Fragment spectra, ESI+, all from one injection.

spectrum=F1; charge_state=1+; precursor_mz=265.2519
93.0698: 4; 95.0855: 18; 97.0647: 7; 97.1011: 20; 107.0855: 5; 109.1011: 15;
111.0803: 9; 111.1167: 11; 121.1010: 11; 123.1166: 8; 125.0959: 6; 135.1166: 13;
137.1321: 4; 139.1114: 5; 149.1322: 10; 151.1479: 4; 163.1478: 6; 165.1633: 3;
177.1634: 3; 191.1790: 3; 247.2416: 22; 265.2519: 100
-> Ion formula C18H33O+; adduct and structure open. Retention time: 25.9 min.
Peaks:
265.2519 = precursor
247.2416 = C18H31+ (loss of H2O)
191.1790 = C14H23+ (loss of C4H10O)
177.1634 = C13H21+ (loss of C5H12O)
165.1633 = C12H21+
163.1478 = C12H19+
151.1479 = C11H19+
149.1322 = C11H17+
139.1114 = C9H15O+
137.1321 = C10H17+
135.1166 = C10H15+
125.0959 = C8H13O+
123.1166 = C9H15+
121.1010 = C9H13+
111.1167 = C8H15+
111.0803 = C7H11O+
109.1011 = C8H13+
107.0855 = C8H11+
97.1011 = C7H13+
97.0647 = C6H9O+
95.0855 = C7H11+
93.0698 = C7H9+

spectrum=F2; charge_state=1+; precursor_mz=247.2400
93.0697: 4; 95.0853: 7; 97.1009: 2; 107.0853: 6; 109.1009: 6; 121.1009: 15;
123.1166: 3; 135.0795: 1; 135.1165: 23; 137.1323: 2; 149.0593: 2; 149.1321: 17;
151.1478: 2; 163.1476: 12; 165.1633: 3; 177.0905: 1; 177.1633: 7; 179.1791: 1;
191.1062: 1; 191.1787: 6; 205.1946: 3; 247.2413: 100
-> Ion formula C18H31+; adduct and structure open. Retention time: 26.2 min.
Peaks:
247.2413 = precursor
205.1946 = C15H25+ (loss of C3H6)
191.1787 = C14H23+ (loss of C4H8)
179.1791 = C13H23+ (loss of C5H8)
177.1633 = C13H21+ (loss of C5H10)
165.1633 = C12H21+ (loss of C6H10)
163.1476 = C12H19+ (loss of C6H12)
151.1478 = C11H19+ (loss of C7H12)
149.1321 = C11H17+ (loss of C7H14)
137.1323 = C10H17+
135.1165 = C10H15+
123.1166 = C9H15+
121.1009 = C9H13+
109.1009 = C8H13+
107.0853 = C8H11+
97.1009 = C7H13+
95.0853 = C7H11+
93.0697 = C7H9+

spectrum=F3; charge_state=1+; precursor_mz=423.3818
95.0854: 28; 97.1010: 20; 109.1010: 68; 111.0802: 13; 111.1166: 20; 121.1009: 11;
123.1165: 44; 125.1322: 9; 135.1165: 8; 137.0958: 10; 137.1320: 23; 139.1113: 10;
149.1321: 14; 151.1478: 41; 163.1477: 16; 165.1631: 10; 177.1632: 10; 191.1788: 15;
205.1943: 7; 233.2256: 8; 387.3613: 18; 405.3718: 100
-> Ion formula C27H51O3+; adduct and structure open. Retention time: 26.2 min.
Peaks:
405.3718 = C27H49O2+ (loss of H2O)
387.3613 = C27H47O+ (loss of 2 H2O)
233.2256 = C17H29+
205.1943 = C15H25+
191.1788 = C14H23+
177.1632 = C13H21+
165.1631 = C12H21+
163.1477 = C12H19+
151.1478 = C11H19+
149.1321 = C11H17+
139.1113 = C9H15O+
137.1320 = C10H17+
137.0958 = C9H13O+
135.1165 = C10H15+
125.1322 = C9H17+
123.1165 = C9H15+
121.1009 = C9H13+
111.1166 = C8H15+
111.0802 = C7H11O+
109.1010 = C8H13+
97.1010 = C7H13+
95.0854 = C7H11+

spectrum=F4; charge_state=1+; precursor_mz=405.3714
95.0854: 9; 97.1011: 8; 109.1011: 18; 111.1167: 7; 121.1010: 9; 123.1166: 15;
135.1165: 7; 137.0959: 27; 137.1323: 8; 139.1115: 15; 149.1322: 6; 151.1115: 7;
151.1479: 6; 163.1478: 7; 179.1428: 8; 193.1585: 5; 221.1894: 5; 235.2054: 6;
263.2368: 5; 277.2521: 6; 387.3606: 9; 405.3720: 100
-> Best ion formula, uncertain: C27H49O2+. Retention time: 26.3 min.
Peaks:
405.3720 = precursor
387.3606 = C27H47O+ (loss of H2O)
277.2521 = C19H33O+
263.2368 = C18H31O+
235.2054 = C16H27O+
221.1894 = C15H25O+
193.1585 = C13H21O+
179.1428 = C12H19O+
163.1478 = C12H19+
151.1479 = C11H19+
151.1115 = C10H15O+
149.1322 = C11H17+
139.1115 = C9H15O+
137.1323 = C10H17+
137.0959 = C9H13O+
135.1165 = C10H15+
123.1166 = C9H15+
121.1010 = C9H13+
111.1167 = C8H15+
109.1011 = C8H13+
97.1011 = C7H13+
95.0854 = C7H11+

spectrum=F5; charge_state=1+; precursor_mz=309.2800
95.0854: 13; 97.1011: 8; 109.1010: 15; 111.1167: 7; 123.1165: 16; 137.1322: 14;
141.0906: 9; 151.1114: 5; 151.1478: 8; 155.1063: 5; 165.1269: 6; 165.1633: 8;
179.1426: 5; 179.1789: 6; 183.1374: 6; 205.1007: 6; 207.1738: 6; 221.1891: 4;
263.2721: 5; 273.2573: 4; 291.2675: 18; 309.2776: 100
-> Ion formula C20H37O2+; adduct and structure open. Retention time: 26.8 min.
Peaks:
309.2776 = precursor
291.2675 = C20H35O+ (loss of H2O)
273.2573 = C20H33+ (loss of 2 H2O)
263.2721 = C19H35+ (loss of CH2O2)
221.1891 = C15H25O+ (loss of C5H12O)
207.1738 = C14H23O+
183.1374 = C11H19O2+
179.1789 = C13H23+
179.1426 = C12H19O+
165.1633 = C12H21+
165.1269 = C11H17O+
155.1063 = C9H15O2+
151.1478 = C11H19+
151.1114 = C10H15O+
141.0906 = C8H13O2+
137.1322 = C10H17+
123.1165 = C9H15+
111.1167 = C8H15+
109.1010 = C8H13+
97.1011 = C7H13+
95.0854 = C7H11+

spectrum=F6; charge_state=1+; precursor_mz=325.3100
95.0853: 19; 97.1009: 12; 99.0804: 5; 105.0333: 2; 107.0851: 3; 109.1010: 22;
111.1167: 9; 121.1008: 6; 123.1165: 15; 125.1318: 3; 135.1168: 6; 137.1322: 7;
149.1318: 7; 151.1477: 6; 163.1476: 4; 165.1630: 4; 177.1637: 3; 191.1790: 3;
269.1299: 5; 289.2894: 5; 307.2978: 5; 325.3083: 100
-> Likely formula C21H40O2 ([M+H]+, ion C21H41O2+). Retention time: 26.8 min.
Peaks:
325.3083 = precursor
307.2978 = C21H39O+ (loss of H2O)
289.2894 = C21H37+ (loss of 2 H2O)
177.1637 = C13H21+
165.1630 = C12H21+
163.1476 = C12H19+
151.1477 = C11H19+
149.1318 = C11H17+
137.1322 = C10H17+
135.1168 = C10H15+
125.1318 = C9H17+
123.1165 = C9H15+
121.1008 = C9H13+
111.1167 = C8H15+
109.1010 = C8H13+
107.0851 = C8H11+
99.0804 = C6H11O+
97.1009 = C7H13+
95.0853 = C7H11+

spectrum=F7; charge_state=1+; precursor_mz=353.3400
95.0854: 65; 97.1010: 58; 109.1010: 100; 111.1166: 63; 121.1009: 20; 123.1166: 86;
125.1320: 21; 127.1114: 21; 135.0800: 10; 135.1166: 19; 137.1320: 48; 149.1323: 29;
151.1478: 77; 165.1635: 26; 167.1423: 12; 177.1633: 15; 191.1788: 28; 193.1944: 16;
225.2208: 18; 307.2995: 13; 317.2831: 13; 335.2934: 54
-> Likely formula C23H44O2 ([M+H]+, ion C23H45O2+). Retention time: 26.9 min.
Peaks:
307.2995 = C21H39O+ (loss of C2H6O)
225.2208 = C15H29O+
193.1944 = C14H25+
191.1788 = C14H23+
177.1633 = C13H21+
167.1423 = C11H19O+
165.1635 = C12H21+
151.1478 = C11H19+
149.1323 = C11H17+
137.1320 = C10H17+
135.1166 = C10H15+
127.1114 = C8H15O+
125.1320 = C9H17+
123.1166 = C9H15+
121.1009 = C9H13+
111.1166 = C8H15+
109.1010 = C8H13+
97.1010 = C7H13+
95.0854 = C7H11+

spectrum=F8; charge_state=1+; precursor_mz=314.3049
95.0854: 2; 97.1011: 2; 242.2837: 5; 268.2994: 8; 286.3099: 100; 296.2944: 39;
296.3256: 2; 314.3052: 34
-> Likely formula C19H39NO2 ([M+H]+, ion C19H40NO2+). Retention time: 27.1 min.
Peaks:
314.3052 = precursor
296.2944 = C19H38NO+ (loss of H2O)
286.3099 = C18H40NO+ (loss of CO)
268.2994 = C18H38N+ (loss of CH2O2)
242.2837 = C16H36N+ (loss of C3H4O2)

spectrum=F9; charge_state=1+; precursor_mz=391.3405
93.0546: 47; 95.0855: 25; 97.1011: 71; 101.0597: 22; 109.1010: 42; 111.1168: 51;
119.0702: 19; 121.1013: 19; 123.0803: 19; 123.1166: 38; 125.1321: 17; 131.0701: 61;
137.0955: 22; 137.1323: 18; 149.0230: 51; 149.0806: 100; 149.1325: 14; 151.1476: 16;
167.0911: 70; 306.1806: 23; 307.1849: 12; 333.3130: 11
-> Likely formula C22H46O5 ([M+H]+, ion C22H47O5+). Retention time: 27.6 min.
Peaks:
167.0911 = C6H15O5+
151.1476 = C11H19+
149.1325 = C11H17+
149.0806 = C6H13O4+
137.1323 = C10H17+
137.0955 = C9H13O+
131.0701 = C6H11O3+
125.1321 = C9H17+
123.1166 = C9H15+
123.0803 = C8H11O+
121.1013 = C9H13+
119.0702 = C5H11O3+
111.1168 = C8H15+
109.1010 = C8H13+
101.0597 = C5H9O2+
97.1011 = C7H13+
95.0855 = C7H11+
93.0546 = C3H9O3+
Candidates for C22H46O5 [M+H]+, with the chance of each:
26% CC(C)CCCC(C)CCCC(C)CCCOCC(O)COCC(O)CO
14% 3-(3-hexadecoxy-2-hydroxypropoxy)propane-1,2-diol, CCCCCCCCCCCCCCCCOCC(O)COCC(O)CO
60% other

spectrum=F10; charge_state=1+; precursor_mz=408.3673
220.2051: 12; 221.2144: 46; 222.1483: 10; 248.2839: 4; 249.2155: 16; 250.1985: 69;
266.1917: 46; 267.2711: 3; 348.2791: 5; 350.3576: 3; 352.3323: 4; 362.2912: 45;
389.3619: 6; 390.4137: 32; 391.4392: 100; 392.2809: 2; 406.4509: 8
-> No annotation. Retention time: 27.7 min.

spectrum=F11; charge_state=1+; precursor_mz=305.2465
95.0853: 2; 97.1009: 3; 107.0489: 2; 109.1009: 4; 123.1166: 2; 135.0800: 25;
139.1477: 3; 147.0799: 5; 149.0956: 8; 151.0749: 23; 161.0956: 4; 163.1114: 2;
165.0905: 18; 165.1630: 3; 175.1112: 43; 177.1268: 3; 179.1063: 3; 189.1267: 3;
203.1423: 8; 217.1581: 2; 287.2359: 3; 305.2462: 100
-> Ion formula C20H33O2+; adduct and structure open. Retention time: 27.8 min.
Peaks:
305.2462 = precursor
287.2359 = C20H31O+ (loss of H2O)
217.1581 = C15H21O+ (loss of C5H12O)
203.1423 = C14H19O+
189.1267 = C13H17O+
179.1063 = C11H15O2+
177.1268 = C12H17O+
175.1112 = C12H15O+
165.1630 = C12H21+
165.0905 = C10H13O2+
163.1114 = C11H15O+
161.0956 = C11H13O+
151.0749 = C9H11O2+
149.0956 = C10H13O+
147.0799 = C10H11O+
139.1477 = C10H19+
135.0800 = C9H11O+
123.1166 = C9H15+
109.1009 = C8H13+
107.0489 = C7H7O+
97.1009 = C7H13+
95.0853 = C7H11+

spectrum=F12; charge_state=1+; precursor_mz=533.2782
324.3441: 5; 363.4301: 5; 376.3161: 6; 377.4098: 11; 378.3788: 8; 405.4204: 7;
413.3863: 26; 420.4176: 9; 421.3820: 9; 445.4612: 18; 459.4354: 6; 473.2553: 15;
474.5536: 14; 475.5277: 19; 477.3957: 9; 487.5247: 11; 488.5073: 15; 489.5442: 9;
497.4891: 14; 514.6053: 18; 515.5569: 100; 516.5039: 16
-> Unknown. Retention time: 27.8 min.

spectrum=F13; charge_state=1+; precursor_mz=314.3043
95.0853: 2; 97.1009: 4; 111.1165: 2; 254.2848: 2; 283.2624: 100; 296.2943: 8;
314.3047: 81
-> Ion formula C19H40NO2+; adduct and structure open. Retention time: 28.1 min.
Peaks:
314.3047 = precursor
296.2943 = C19H38NO+ (loss of H2O)
283.2624 = C18H35O2+ (loss of CH5N)
97.1009 = C7H13+

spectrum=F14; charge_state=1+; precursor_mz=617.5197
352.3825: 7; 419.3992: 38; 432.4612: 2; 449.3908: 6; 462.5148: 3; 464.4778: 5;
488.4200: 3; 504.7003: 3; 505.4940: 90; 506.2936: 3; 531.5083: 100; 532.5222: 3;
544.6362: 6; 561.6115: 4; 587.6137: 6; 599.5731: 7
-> Not annotated. Retention time: 28.4 min.

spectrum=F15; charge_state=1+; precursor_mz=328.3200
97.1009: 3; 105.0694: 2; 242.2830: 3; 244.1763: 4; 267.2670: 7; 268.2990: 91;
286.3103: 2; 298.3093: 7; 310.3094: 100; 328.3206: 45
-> Likely formula C20H41NO2 ([M+H]+, ion C20H42NO2+). Retention time: 28.5 min.
Peaks:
328.3206 = precursor
310.3094 = C20H40NO+ (loss of H2O)
298.3093 = C19H40NO+ (loss of CH2O)
268.2990 = C18H38N+ (loss of C2H4O2)
267.2670 = C18H35O+ (loss of C2H7NO)
Candidates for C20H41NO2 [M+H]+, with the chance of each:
10% N-[(2S,3R)-3-hydroxyoctadecan-2-yl]acetamide, CCCCCCCCCCCCCCCC(O)C(C)NC(C)=O
7% N-(18-hydroxyoctadecyl)acetamide, CC(=O)NCCCCCCCCCCCCCCCCCCO
4% NAE 18:0, CCCCCCCCCCCCCCCCCC(=O)NCCO
79% other

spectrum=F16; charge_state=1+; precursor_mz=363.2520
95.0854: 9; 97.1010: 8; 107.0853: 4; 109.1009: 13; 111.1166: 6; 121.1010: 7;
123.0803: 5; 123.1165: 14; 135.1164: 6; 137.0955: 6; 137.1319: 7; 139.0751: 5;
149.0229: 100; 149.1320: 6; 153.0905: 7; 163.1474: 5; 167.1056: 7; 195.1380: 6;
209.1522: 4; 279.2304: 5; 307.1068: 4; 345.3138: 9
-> Likely formula C22H34O4 ([M+H]+, ion C22H35O4+). Likely class: Benzene and substituted derivatives. Retention time: 28.7 min.
Peaks:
279.2304 = C18H31O2+ (loss of C4H4O2)
209.1522 = C13H21O2+
195.1380 = C12H19O2+
167.1056 = C10H15O2+
163.1474 = C12H19+
153.0905 = C9H13O2+
149.1320 = C11H17+
149.0229 = C8H5O3+
139.0751 = C8H11O2+
137.1319 = C10H17+
137.0955 = C9H13O+
135.1164 = C10H15+
123.1165 = C9H15+
123.0803 = C8H11O+
121.1010 = C9H13+
111.1166 = C8H15+
109.1009 = C8H13+
107.0853 = C8H11+
97.1010 = C7H13+
95.0854 = C7H11+

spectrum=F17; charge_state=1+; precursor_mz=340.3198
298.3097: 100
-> Ion formula C21H42NO2+; adduct and structure open. Retention time: 29.3 min.
Peaks:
298.3097 = C19H40NO+ (loss of C2H2O)

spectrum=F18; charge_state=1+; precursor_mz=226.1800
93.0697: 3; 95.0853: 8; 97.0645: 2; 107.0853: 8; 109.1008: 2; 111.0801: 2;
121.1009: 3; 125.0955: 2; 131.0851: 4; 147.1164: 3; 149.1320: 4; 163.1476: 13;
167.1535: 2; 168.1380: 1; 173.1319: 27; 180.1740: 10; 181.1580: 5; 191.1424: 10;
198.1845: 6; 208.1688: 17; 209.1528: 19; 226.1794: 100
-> Ion formula C13H24NO2+; adduct and structure open. Retention time: 29.6 min.
Peaks:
226.1794 = precursor
209.1528 = C13H21O2+ (loss of NH3)
208.1688 = C13H22NO+ (loss of H2O)
198.1845 = C12H24NO+ (loss of CO)
191.1424 = C13H19O+ (loss of H2O + NH3)
181.1580 = C12H21O+ (loss of CH3NO)
180.1740 = C12H22N+ (loss of CH2O2)
173.1319 = C13H17+ (loss of 2 H2O + NH3)
168.1380 = C10H18NO+ (loss of C3H6O)
163.1476 = C12H19+ (loss of CH5NO2)
149.1320 = C11H17+ (loss of C2H7NO2)
147.1164 = C11H15+ (loss of C2H9NO2)
131.0851 = C10H11+ (loss of C3H13NO2)
125.0955 = C8H13O+
121.1009 = C9H13+
111.0801 = C7H11O+
109.1008 = C8H13+
107.0853 = C8H11+
97.0645 = C6H9O+
95.0853 = C7H11+
93.0697 = C7H9+

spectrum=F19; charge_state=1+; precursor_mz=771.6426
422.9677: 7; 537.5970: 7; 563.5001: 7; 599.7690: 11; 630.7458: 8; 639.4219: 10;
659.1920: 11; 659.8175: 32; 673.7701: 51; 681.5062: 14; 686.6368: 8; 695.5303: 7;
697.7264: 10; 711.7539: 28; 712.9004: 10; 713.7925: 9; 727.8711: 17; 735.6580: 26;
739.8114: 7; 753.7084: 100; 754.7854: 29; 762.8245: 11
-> No confident match or formula. Retention time: 29.7 min.

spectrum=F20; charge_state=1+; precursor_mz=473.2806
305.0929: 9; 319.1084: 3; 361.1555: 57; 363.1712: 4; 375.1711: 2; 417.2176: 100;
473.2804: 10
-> Likely formula C28H41O4P ([M+H]+, ion C28H42O4P+). Retention time: 30.6 min.
Peaks:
473.2804 = precursor
417.2176 = C24H34O4P+ (loss of C4H8)
361.1555 = C20H26O4P+
305.0929 = C16H18O4P+
Candidates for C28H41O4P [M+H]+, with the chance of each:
49% CC(C)(C)c1cc2c(c(C(C)(C)C)c1)OP(=O)(O)Oc1c-2cc(C(C)(C)C)cc1C(C)(C)C
3% CCCc1cc2c(c(C(C)(C)C)c1)OP(=O)(O)Oc1c(cc(CCC)cc1C(C)(C)C)CC2
48% other

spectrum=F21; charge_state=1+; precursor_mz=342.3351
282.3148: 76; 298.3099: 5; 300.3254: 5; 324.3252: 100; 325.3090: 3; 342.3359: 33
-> Likely formula C21H43NO2 ([M+H]+, ion C21H44NO2+). Retention time: 30.8 min.
Peaks:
342.3359 = precursor
324.3252 = C21H42NO+ (loss of H2O)
300.3254 = C19H42NO+ (loss of C2H2O)
298.3099 = C19H40NO+ (loss of C2H4O)
282.3148 = C19H40N+ (loss of C2H4O2)

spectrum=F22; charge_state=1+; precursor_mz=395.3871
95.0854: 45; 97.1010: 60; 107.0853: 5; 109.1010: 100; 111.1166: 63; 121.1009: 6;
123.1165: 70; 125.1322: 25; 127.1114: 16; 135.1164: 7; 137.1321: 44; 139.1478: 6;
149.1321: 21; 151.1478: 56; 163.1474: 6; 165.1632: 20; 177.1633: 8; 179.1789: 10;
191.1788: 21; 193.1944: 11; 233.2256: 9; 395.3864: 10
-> Likely formula C26H50O2 ([M+H]+, ion C26H51O2+). Retention time: 31.1 min.
Peaks:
395.3864 = precursor
193.1944 = C14H25+
191.1788 = C14H23+
179.1789 = C13H23+
177.1633 = C13H21+
165.1632 = C12H21+
163.1474 = C12H19+
151.1478 = C11H19+
149.1321 = C11H17+
139.1478 = C10H19+
137.1321 = C10H17+
135.1164 = C10H15+
127.1114 = C8H15O+
125.1322 = C9H17+
123.1165 = C9H15+
121.1009 = C9H13+
111.1166 = C8H15+
109.1010 = C8H13+
107.0853 = C8H11+
97.1010 = C7H13+
95.0854 = C7H11+

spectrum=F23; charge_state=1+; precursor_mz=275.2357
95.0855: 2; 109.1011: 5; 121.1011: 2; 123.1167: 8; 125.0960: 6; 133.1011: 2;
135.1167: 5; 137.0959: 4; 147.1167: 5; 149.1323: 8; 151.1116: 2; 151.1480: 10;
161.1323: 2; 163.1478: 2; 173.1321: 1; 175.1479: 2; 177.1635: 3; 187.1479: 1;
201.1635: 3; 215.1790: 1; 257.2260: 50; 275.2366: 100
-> Likely formula C19H30O ([M+H]+, ion C19H31O+). Retention time: 31.4 min.
Peaks:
275.2366 = precursor
257.2260 = C19H29+ (loss of H2O)
201.1635 = C15H21+ (loss of C4H10O)
177.1635 = C13H21+ (loss of C6H10O)
175.1479 = C13H19+
163.1478 = C12H19+
151.1480 = C11H19+
149.1323 = C11H17+
147.1167 = C11H15+
137.0959 = C9H13O+
135.1167 = C10H15+
133.1011 = C10H13+
125.0960 = C8H13O+
123.1167 = C9H15+
109.1011 = C8H13+
95.0855 = C7H11+

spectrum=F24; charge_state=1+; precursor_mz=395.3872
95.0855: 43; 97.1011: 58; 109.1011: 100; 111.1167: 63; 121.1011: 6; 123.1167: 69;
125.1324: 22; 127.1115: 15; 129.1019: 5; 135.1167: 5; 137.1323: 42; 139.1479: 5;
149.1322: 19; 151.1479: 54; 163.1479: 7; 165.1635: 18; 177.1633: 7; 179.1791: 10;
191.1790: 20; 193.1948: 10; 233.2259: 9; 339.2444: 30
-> Likely formula C26H50O2 ([M+H]+, ion C26H51O2+). Retention time: 32.3 min.
Peaks:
193.1948 = C14H25+
191.1790 = C14H23+
179.1791 = C13H23+
177.1633 = C13H21+
165.1635 = C12H21+
163.1479 = C12H19+
151.1479 = C11H19+
149.1322 = C11H17+
139.1479 = C10H19+
137.1323 = C10H17+
135.1167 = C10H15+
127.1115 = C8H15O+
125.1324 = C9H17+
123.1167 = C9H15+
121.1011 = C9H13+
111.1167 = C8H15+
109.1011 = C8H13+
97.1011 = C7H13+
95.0855 = C7H11+

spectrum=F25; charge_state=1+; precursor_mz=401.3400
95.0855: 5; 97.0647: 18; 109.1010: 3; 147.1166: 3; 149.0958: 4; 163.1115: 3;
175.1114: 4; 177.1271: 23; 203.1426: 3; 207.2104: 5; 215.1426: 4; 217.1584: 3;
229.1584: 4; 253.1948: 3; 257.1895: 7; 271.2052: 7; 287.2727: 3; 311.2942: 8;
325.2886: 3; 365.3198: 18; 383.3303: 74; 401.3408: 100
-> Formula C27H44O2, ion [M+H]+. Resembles 7-alpha-hydroxy-4-cholesten-3-one (CC(C)CCCC(C)C1CCC2C3C(O)CC4=CC(=O)CCC4(C)C3CCC12C) but not peak for peak; possibly an isomer. The isomer 7alpha-Hydroxy-4-cholesten-3-one (CC(C)CCCC(C)C1CCC2C3C(O)C=C4CC(=O)CCC4(C)C3CCC12C) fits about as well. Retention time: 32.6 min.
Peaks:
401.3408 = precursor
383.3303 = C27H43O+ (loss of H2O)
365.3198 = C27H41+ (loss of 2 H2O)
325.2886 = C24H37+ (loss of C3H8O2)
287.2727 = C21H35+
271.2052 = C19H27O+
257.1895 = C18H25O+
229.1584 = C16H21O+
217.1584 = C15H21O+
207.2104 = C15H27+
203.1426 = C14H19O+
177.1271 = C12H17O+
175.1114 = C12H15O+
163.1115 = C11H15O+
149.0958 = C10H13O+
109.1010 = C8H13+
97.0647 = C6H9O+
95.0855 = C7H11+

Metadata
Source: Homo sapiens
MS platform: LTQ Orbitrap Velos
Method: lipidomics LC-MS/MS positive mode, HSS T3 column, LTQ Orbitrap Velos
Treatment: mock infection
Time: 48 h
Material: primary human airway epithelial cells
Data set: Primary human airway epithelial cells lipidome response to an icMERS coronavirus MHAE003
